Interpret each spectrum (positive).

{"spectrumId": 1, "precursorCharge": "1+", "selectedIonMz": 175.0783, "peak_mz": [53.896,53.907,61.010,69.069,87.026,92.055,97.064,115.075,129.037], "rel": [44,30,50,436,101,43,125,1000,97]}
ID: Composition C8H15O2S+; not identified further. Confidence 0.99. tR 277 s.
Fragment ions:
- 129.037 C6H9OS+ (loss of C2H6O)
- 115.075 C6H11O2+ (loss of C2H4S)
- 97.064 C6H9O+ (loss of C2H6OS)
- 87.026 C4H7S+ (loss of C4H8O2)
- 69.069 C5H9+
- 61.010 C2H5S+

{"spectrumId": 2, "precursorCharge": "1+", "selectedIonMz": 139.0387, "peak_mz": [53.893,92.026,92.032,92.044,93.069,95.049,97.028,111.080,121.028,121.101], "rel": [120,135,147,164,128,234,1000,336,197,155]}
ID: Composition C7H7O3+; not identified further. Confidence 0.98. tR 279 s.
Fragment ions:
- 121.028 C7H5O2+ (loss of H2O)
- 97.028 C5H5O2+ (loss of C2H2O)
- 95.049 C6H7O+ (loss of CO2)
- 92.026 C6H4O+•

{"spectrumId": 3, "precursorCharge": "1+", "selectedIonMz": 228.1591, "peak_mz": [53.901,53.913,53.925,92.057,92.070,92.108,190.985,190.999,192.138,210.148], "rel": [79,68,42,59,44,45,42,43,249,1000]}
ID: Composition C12H22NO3+; not identified further. Confidence 0.99. tR 288 s.
Fragment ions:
- 210.148 C12H20NO2+ (loss of H2O)
- 192.138 C12H18NO+ (loss of 2 H2O)
- 92.070 C3H10NO2+

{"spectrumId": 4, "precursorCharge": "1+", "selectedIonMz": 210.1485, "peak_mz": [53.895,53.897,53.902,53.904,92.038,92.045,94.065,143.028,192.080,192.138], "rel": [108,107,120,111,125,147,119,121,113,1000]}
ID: Composition C12H20NO2+; not identified further. Confidence 1.00. tR 288 s.
Fragment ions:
- 192.138 C12H18NO+ (loss of H2O)
- 94.065 C6H8N+

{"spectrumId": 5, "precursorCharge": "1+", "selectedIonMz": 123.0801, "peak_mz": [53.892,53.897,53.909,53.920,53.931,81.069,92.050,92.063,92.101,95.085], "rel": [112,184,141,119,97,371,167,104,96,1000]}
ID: Composition C8H11O+; not identified further. Confidence 0.98. tR 302 s.
Fragment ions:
- 95.085 C7H11+ (loss of CO)
- 81.069 C6H9+ (loss of C2H2O)

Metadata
Species: Homo sapiens
Mass spectrometer: LTQ Orbitrap
Method: positive ionization, DDA, LTQ Orbitrap
Material: urine
Time: 120 min
Treatment: blueberry (Vaccinium corymbosum) supplement
Study: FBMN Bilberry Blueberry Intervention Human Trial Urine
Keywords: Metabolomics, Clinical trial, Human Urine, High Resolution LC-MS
